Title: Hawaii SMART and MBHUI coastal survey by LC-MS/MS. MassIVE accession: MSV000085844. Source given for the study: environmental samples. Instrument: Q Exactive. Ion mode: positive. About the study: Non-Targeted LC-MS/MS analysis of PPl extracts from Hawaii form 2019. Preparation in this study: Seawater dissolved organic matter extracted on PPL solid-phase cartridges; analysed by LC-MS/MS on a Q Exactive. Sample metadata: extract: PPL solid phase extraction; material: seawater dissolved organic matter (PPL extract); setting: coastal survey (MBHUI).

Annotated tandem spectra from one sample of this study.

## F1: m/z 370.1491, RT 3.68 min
very strong: 335.113 [C17H19O7+ (H2O + NH3 lost)] 353.124 [C17H21O8+ (NH3 lost)]
strong: 261.112 [C15H17O4+] 289.107 [C16H17O5+ (CH7NO3 lost)] 289.143 307.119 [C16H19O6+ (CH5NO2 lost)] 317.102 [C17H17O6+ (2 H2O + NH3 lost)] 317.139 335.149 352.140 [C17H22NO7+ (H2O lost)]
Composition C17H24NO8+; not identified further.

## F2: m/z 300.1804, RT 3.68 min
very strong: 268.154 [C14H22NO4+ (CH4O lost)]
strong: 300.181 [C15H26NO5+ (precursor)]
medium: 208.133 [C12H18NO2+ (C3H8O3 lost)] 236.128 [C13H18NO3+ (C2H8O2 lost)] 283.117
weak: 86.097 [C5H12N+] 190.122 [C12H16NO+] 237.111 265.106 282.132
Composition C15H26NO5+; not identified further.

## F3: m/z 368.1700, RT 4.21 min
very strong: 333.134 [C18H21O6+ (H2O + NH3 lost)] 351.145 [C18H23O7+ (NH3 lost)] 368.171 [C18H26NO7+ (precursor)]
strong: 148.076 269.118 [C17H17O3+ (CH9NO4 lost)] 287.128 [C17H19O4+ (CH7NO3 lost)] 305.140 [C17H21O5+ (CH5NO2 lost)] 315.123 [C18H19O5+ (2 H2O + NH3 lost)] 350.120 350.165
Composition C18H26NO7+; not identified further.

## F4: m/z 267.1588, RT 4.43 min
very strong: 125.096 [C8H13O+] 143.070 [C7H11O3+]
strong: 125.060 [C7H9O2+] 249.148 267.159 [C15H23O4+ (precursor)]
medium: 81.071 [C6H9+] 97.065 [C6H9O+] 107.049 [C7H7O+] 107.086 [C8H11+] 123.081 [C8H11O+]
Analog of 7-oxabicyclo[4.1.0]hept-3-ylmethyl7-oxabicyclo[4.1.0]heptane-3-carboxylate (O=C(OCC1CCC2OC2C1)C1CCC2OC2C1); mass difference +14.0157, +CH2. Ion C15H23O4+, neutral C15H22O4. The scaffold is a hypothesis.

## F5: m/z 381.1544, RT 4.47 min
very strong: 299.128 [C18H19O4+ (CH6O4 lost)] 317.139 [C18H21O5+ (CH2O2 + H2O lost)] 345.134 [C19H21O6+ (2 H2O lost)] 363.145 [C19H23O7+ (H2O lost)] 381.156 [C19H25O8+ (precursor)]
strong: 211.112 [C15H15O+] 229.122 243.102 [C15H15O3+] 257.118 [C16H17O3+] 271.133 [C17H19O3+]
Composition C19H25O8+; not identified further.

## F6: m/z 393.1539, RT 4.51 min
very strong: 393.155 [C20H25O8+ (precursor)]
strong: 255.138 [C17H19O2+] 269.117 [C17H17O3+] 283.133 [C18H19O3+] 301.144 [C18H21O4+ (C2H4O4 lost)] 311.128 [C19H19O4+ (CH6O4 lost)] 329.139 [C19H21O5+ (CH2O2 + H2O lost)] 357.135 [C20H21O6+ (2 H2O lost)] 375.145 [C20H23O7+ (H2O lost)]
medium: 347.151 [C19H23O6+ (CH2O2 lost)]
Composition C20H25O8+; not identified further.

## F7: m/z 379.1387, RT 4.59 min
very strong: 379.139 [C19H23O8+ (precursor)]
strong: 269.118 [C17H17O3+] 287.129 [C17H19O4+ (C2H4O4 lost)] 297.113 [C18H17O4+ (CH6O4 lost)] 315.124 [C18H19O5+ (CH2O2 + H2O lost)] 315.160 333.135 [C18H21O6+ (CH2O2 lost)] 343.154 361.125 361.172
Composition C19H23O8+; not identified further.

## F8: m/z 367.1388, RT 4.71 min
very strong: 303.124 [C17H19O5+ (CH2O2 + H2O lost)] 349.129 [C18H21O7+ (H2O lost)] 367.139 [C18H23O8+ (precursor)]
strong: 215.107 [C14H15O2+] 229.122 [C15H17O2+] 257.118 [C16H17O3+] 285.113 [C17H17O4+ (CH6O4 lost)] 321.135 [C17H21O6+ (CH2O2 lost)] 331.118 [C18H19O6+ (2 H2O lost)] 331.155
Composition C18H23O8+; not identified further.

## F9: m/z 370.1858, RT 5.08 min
very strong: 335.149 [C18H23O6+ (H2O + NH3 lost)]
strong: 271.133 [C17H19O3+ (CH9NO4 lost)] 289.143 [C17H21O4+ (CH7NO3 lost)] 307.117 [C16H19O6+ (C2H9NO lost)] 307.154 317.138 [C18H21O5+ (2 H2O + NH3 lost)] 335.112 353.122 353.159 [C18H25O7+ (NH3 lost)]
medium: 243.138 [C16H19O2+]
C18H28NO7+; most likely C18H24O7 as [M+NH4]+. No structure assigned.

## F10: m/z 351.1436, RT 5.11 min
very strong: 351.144 [C18H23O7+ (precursor)]
strong: 213.127 [C15H17O+] 227.107 [C15H15O2+] 241.122 [C16H17O2+] 245.117 259.133 [C16H19O3+ (C2H4O4 lost)] 287.128 [C17H19O4+ (CH2O2 + H2O lost)] 305.139 [C17H21O5+ (CH2O2 lost)] 333.134 [C18H21O6+ (H2O lost)] 333.171
Composition C18H23O7+; not identified further.

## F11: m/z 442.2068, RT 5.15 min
very strong: 361.165 [C20H25O6+ (CH7NO3 lost)] 389.163 407.132 407.171 [C21H27O8+ (H2O + NH3 lost)]
strong: 343.154 [C20H23O5+ (CH9NO4 lost)] 361.127 371.149 [C21H23O6+ (H9NO3 lost)] 379.134 389.121 425.143
C21H32NO9+; most likely C21H28O9 as [M+NH4]+. No structure assigned.

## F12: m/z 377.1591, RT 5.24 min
very strong: 377.160 [C20H25O7+ (precursor)]
strong: 313.144 [C19H21O4+ (CH2O2 + H2O lost)] 359.150 [C20H23O6+ (H2O lost)]
medium: 93.070 [C7H9+] 225.128 [C16H17O+] 267.138 [C18H19O2+] 285.149 [C18H21O3+ (C2H4O4 lost)] 295.133 [C19H19O3+ (CH6O4 lost)] 331.155 [C19H23O5+ (CH2O2 lost)] 341.139 [C20H21O5+ (2 H2O lost)]
Composition C20H25O7+; not identified further.

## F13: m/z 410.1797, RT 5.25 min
very strong: 375.144 [C20H23O7+ (H2O + NH3 lost)] 393.154
strong: 311.128 [C19H19O4+ (CH9NO4 lost)] 329.139 [C19H21O5+ (CH7NO3 lost)] 347.149 357.133 [C20H21O6+ (2 H2O + NH3 lost)] 410.177
medium: 301.143 [C18H21O4+] 357.171 375.183
C20H28NO8+; most likely C20H24O8 as [M+NH4]+. No structure assigned.

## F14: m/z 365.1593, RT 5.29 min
very strong: 301.144 [C18H21O4+ (CH2O2 + H2O lost)] 347.150 [C19H23O6+ (H2O lost)] 365.160 [C19H25O7+ (precursor)]
strong: 213.127 [C15H17O+] 241.122 255.139 [C17H19O2+] 273.149 [C17H21O3+ (C2H4O4 lost)] 283.133 [C18H19O3+ (CH6O4 lost)] 319.155 [C18H23O5+ (CH2O2 lost)] 329.139 [C19H21O5+ (2 H2O lost)]
Composition C19H25O7+; not identified further.

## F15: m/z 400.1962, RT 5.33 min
very strong: 347.150 [C19H23O6+ (2 H2O + NH3 lost)] 365.161 [C19H25O7+ (H2O + NH3 lost)]
strong: 301.144 [C18H21O4+ (CH9NO4 lost)] 319.155 [C18H23O5+ (CH7NO3 lost)] 329.139 [C19H21O5+ (H9NO3 lost)] 337.128 [C17H21O7+ (C2H9NO lost)] 337.166 [C18H25O6+ (CH5NO2 lost)] 365.122 383.173
medium: 273.149 [C17H21O3+]
C19H30NO8+; most likely C19H26O8 as [M+NH4]+. No structure assigned.

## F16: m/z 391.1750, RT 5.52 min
very strong: 149.023 [C8H5O3+]
strong: 391.176 [C21H27O7+ (precursor)]
medium: 281.154 [C19H21O2+] 327.160 [C20H23O4+ (CH2O2 + H2O lost)] 345.171 [C20H25O5+ (CH2O2 lost)] 355.154 [C21H23O5+ (2 H2O lost)] 373.120 373.166 [C21H25O6+ (H2O lost)]
weak: 225.128 [C16H17O+] 267.138 [C18H19O2+]
C21H27O7+; most likely C21H26O7 as [M+H]+. No structure assigned.
Candidates for C21H26O7 [M+H]+, with the chance of each: 24% Salvinorin B, COC(=O)C1CC(O)C(=O)C2C1(C)CCC1C(=O)OC(c3ccoc3)CC12C; 10% C=C1CC23CC1(O)CCC2C12C=COC(O1)C(C)(C(=O)OC)C2C3C(=O)OC; 6% CCOC(=O)C1CC(O)CC2C1C1CC3(OC(c4ccoc4)CC23C)C(=O)O1; 60% something else

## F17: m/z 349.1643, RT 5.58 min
very strong: 331.155 [C19H23O5+ (H2O lost)] 349.165 [C19H25O6+ (precursor)]
strong: 171.117 [C13H15+] 243.137 257.153 267.138 [C18H19O2+ (CH6O4 lost)] 285.149 [C18H21O3+ (CH2O2 + H2O lost)] 303.160 [C18H23O4+ (CH2O2 lost)] 313.144 [C19H21O4+ (2 H2O lost)]
medium: 225.127 [C16H17O+]
Composition C19H25O6+; not identified further.

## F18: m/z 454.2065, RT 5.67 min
very strong: 114.092 373.165 [C21H25O6+ (CH7NO3 lost)] 419.173
strong: 327.159 [C20H23O4+] 355.154 383.146 391.177 [C21H27O7+ (CH5NO2 lost)] 401.157 437.186
medium: 444.840
Composition C22H32NO9+; not identified further.

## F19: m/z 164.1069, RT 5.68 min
very strong: 164.107 [C10H14NO+ (precursor)]
strong: 119.049 [C8H7O+ (C2H7N lost)]
medium: 93.070 [C7H9+ (C3H5NO lost)]
weak: 91.055 [C7H7+ (C3H7NO lost)] 109.065 [C7H9O+ (C3H5N lost)]
Composition C10H14NO+; not identified further. Class: Benzene and substituted derivatives.

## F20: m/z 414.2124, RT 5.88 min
very strong: 333.170 [C19H25O5+ (CH7NO3 lost)] 361.165 [C20H25O6+ (2 H2O + NH3 lost)] 379.176 [C20H27O7+ (H2O + NH3 lost)]
strong: 315.159 [C19H23O4+ (CH9NO4 lost)] 333.132 343.154 [C20H23O5+ (H9NO3 lost)] 351.143 379.137 397.142 397.195
C20H32NO8+; most likely C20H28O8 as [M+NH4]+. No structure assigned.

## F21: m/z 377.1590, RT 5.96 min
very strong: 377.159 [C20H25O7+ (precursor)]
medium: 157.102 [C12H13+] 285.149 [C18H21O3+ (C2H4O4 lost)] 313.144 [C19H21O4+ (CH2O2 + H2O lost)] 313.180 331.155 [C19H23O5+ (CH2O2 lost)] 341.144 341.172 359.149 [C20H23O6+ (H2O lost)] 359.188
Composition C20H25O7+; not identified further.

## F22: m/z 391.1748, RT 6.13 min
very strong: 149.023 [C8H5O3+]
strong: 123.081 [C8H11O+] 391.175 [C21H27O7+ (precursor)]
medium: 95.086 [C7H11+] 109.065 [C7H9O+] 124.089 327.159 [C20H23O4+ (CH2O2 + H2O lost)] 345.169 355.154 [C21H23O5+ (2 H2O lost)] 373.163
Composition C21H27O7+; not identified further.

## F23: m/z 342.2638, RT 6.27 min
very strong: 342.266 [C19H36NO4+ (precursor)]
strong: 154.123 [C9H16NO+]
medium: 81.071 [C6H9+] 123.117 [C9H15+] 140.143 [C9H18N+] 261.150 279.161 307.156 325.167
weak: 289.145
Composition C19H36NO4+; not identified further.

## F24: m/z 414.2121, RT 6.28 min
very strong: 361.164 379.177 [C20H27O7+ (H2O + NH3 lost)]
strong: 287.165 [C18H23O3+] 315.160 [C19H23O4+ (CH9NO4 lost)] 333.133 333.170 [C19H25O5+ (CH7NO3 lost)] 343.154 351.179 379.132 397.192
C20H32NO8+; most likely C20H28O8 as [M+NH4]+. No structure assigned.

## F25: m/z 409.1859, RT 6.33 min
very strong: 345.170 [C20H25O5+ (CH2O2 + H2O lost)] 373.165 [C21H25O6+ (2 H2O lost)] 391.175 [C21H27O7+ (H2O lost)] 409.184 [C21H29O8+ (precursor)]
strong: 107.086 [C8H11+] 135.080 [C9H11O+] 145.101 [C11H13+] 173.096 [C12H13O+] 285.149 [C18H21O3+] 299.162
C21H29O8+; most likely C21H28O8 as [M+H]+. No structure assigned. Class: Prenol lipids.

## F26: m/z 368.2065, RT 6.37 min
very strong: 333.170 [C19H25O5+ (H2O + NH3 lost)] 351.181 [C19H27O6+ (NH3 lost)]
strong: 287.164 [C18H23O3+ (CH7NO3 lost)] 305.138 305.175 [C18H25O4+ (CH5NO2 lost)] 315.159 [C19H23O4+ (2 H2O + NH3 lost)] 333.133 351.143
medium: 269.154 [C18H21O2+ (CH9NO4 lost)] 287.128 [C17H19O4+ (C2H11NO2 lost)]
C19H30NO6+; most likely C19H26O6 as [M+NH4]+. No structure assigned.

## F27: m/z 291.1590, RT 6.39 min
very strong: 245.153 273.149 [C17H21O3+ (H2O lost)] 291.160 [C17H23O4+ (precursor)]
strong: 135.081 [C9H11O+] 145.101 [C11H13+] 157.101 [C12H13+] 171.117 [C13H15+] 227.142 231.138 [C15H19O2+ (C2H4O2 lost)] 255.137
Composition C17H23O4+; not identified further.

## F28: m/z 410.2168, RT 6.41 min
very strong: 357.170 [C21H25O5+ (2 H2O + NH3 lost)] 375.143 375.182 [C21H27O6+ (H2O + NH3 lost)] 393.149
strong: 311.165 [C20H23O3+ (CH9NO4 lost)] 329.138 329.175 [C20H25O4+ (CH7NO3 lost)] 347.150 [C19H23O6+ (C2H9NO lost)] 347.183 393.192 [C21H29O7+ (NH3 lost)]
C21H32NO7+; most likely C21H28O7 as [M+NH4]+. No structure assigned.

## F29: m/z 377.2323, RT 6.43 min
very strong: 197.133 [C15H17+] 257.190 [C18H25O+]
strong: 213.127 [C15H17O+] 215.143 [C15H19O+] 239.179 [C18H23+] 257.154 [C17H21O2+] 299.201 [C20H27O2+ (C2H6O3 lost)]
medium: 211.148 [C16H19+] 281.190 [C20H25O+ (C2H8O4 lost)] 359.148
C22H33O5+; most likely C22H32O5 as [M+H]+. No structure assigned.

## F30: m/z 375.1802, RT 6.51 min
very strong: 375.179 [C21H27O6+ (precursor)]
strong: 357.170 [C21H25O5+ (H2O lost)]
medium: 107.086 [C8H11+] 119.086 [C9H11+] 157.101 [C12H13+] 283.134 [C18H19O3+ (C3H8O3 lost)] 283.170 [C19H23O2+ (C2H4O4 lost)] 311.164 [C20H23O3+ (CH2O2 + H2O lost)] 329.138 [C19H21O5+ (C2H6O lost)] 357.132
Composition C21H27O6+; not identified further.

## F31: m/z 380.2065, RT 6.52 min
very strong: 345.170 [C20H25O5+ (H2O + NH3 lost)] 363.181 [C20H27O6+ (NH3 lost)]
strong: 299.164 [C19H23O3+ (CH7NO3 lost)] 317.138 [C18H21O5+ (C2H9NO lost)] 317.175 [C19H25O4+ (CH5NO2 lost)] 327.160 [C20H23O4+ (2 H2O + NH3 lost)] 345.133 363.143
medium: 257.154 [C17H21O2+] 281.154 [C19H21O2+ (CH9NO4 lost)]
Composition C20H30NO6+; not identified further.

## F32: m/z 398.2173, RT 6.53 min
very strong: 317.175 [C19H25O4+ (CH7NO3 lost)] 363.181 [C20H27O6+ (H2O + NH3 lost)]
strong: 299.165 [C19H23O3+ (CH9NO4 lost)] 317.139 [C18H21O5+ (C2H11NO2 lost)] 335.149 335.186 [C19H27O5+ (CH5NO2 lost)] 345.170 [C20H25O5+ (2 H2O + NH3 lost)] 363.143 381.148 381.197
C20H32NO7+; most likely C20H28O7 as [M+NH4]+. No structure assigned.

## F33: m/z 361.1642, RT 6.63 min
very strong: 361.163 [C20H25O6+ (precursor)]
strong: 343.154 [C20H23O5+ (H2O lost)]
medium: 105.070 [C8H9+] 159.117 [C12H15+] 255.138 [C17H19O2+] 269.154 [C18H21O2+ (C2H4O4 lost)] 297.149 [C19H21O3+ (CH2O2 + H2O lost)] 315.159 [C19H23O4+ (CH2O2 lost)] 325.143 343.192
Composition C20H25O6+; not identified further.

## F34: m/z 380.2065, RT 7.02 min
very strong: 345.170 [C20H25O5+ (H2O + NH3 lost)] 363.181 [C20H27O6+ (NH3 lost)]
strong: 299.165 [C19H23O3+ (CH7NO3 lost)] 317.175 [C19H25O4+ (CH5NO2 lost)] 327.159 [C20H23O4+ (2 H2O + NH3 lost)]
medium: 271.169 [C18H23O2+] 281.154 [C19H21O2+ (CH9NO4 lost)] 303.160 [C18H23O4+ (C2H7NO2 lost)] 317.138 363.142
Composition C20H30NO6+; not identified further.

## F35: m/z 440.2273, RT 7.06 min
very strong: 359.185 387.180 [C22H27O6+ (2 H2O + NH3 lost)] 405.192 [C22H29O7+ (H2O + NH3 lost)]
strong: 97.065 [C6H9O+] 103.076 [C5H11O2+] 109.065 [C7H9O+] 115.076 [C6H11O2+] 341.175 [C21H25O4+ (CH9NO4 lost)] 377.197 [C21H29O6+ (CH5NO2 lost)] 423.201
C22H34NO8+; most likely C22H30O8 as [M+NH4]+. No structure assigned.

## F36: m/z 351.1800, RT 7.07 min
very strong: 101.060 [C5H9O2+]
strong: 333.170 [C19H25O5+ (H2O lost)] 351.179 [C19H27O6+ (precursor)]
medium: 107.086 [C8H11+] 119.086 [C9H11+] 145.101 [C11H13+] 171.117 [C13H15+] 287.164 [C18H23O3+ (CH2O2 + H2O lost)] 305.174 315.159 [C19H23O4+ (2 H2O lost)]
C19H27O6+; most likely C19H26O6 as [M+H]+. No structure assigned.

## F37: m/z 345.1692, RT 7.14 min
very strong: 345.169 [C20H25O5+ (precursor)]
medium: 95.050 [C6H7O+] 105.070 [C8H9+] 107.086 [C8H11+] 119.086 [C9H11+] 145.101 [C11H13+] 157.102 [C12H13+] 281.155 [C19H21O2+ (CH2O2 + H2O lost)] 299.165 [C19H23O3+ (CH2O2 lost)] 327.159 [C20H23O4+ (H2O lost)]
Composition C20H25O5+; not identified further.

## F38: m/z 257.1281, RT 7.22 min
very strong: 229.134 [C14H17N2O+ (CO lost)] 257.128 [C15H17N2O2+ (precursor)]
strong: 228.089 229.098 [C13H13N2O2+ (C2H4 lost)] 242.105 [C14H14N2O2+•] 243.090
medium: 200.094 [C12H12N2O+•] 212.107 [C14H14NO+ (CH3NO lost)] 212.201
weak: 95.086 [C7H11+]
Composition C15H17N2O2+; not identified further.
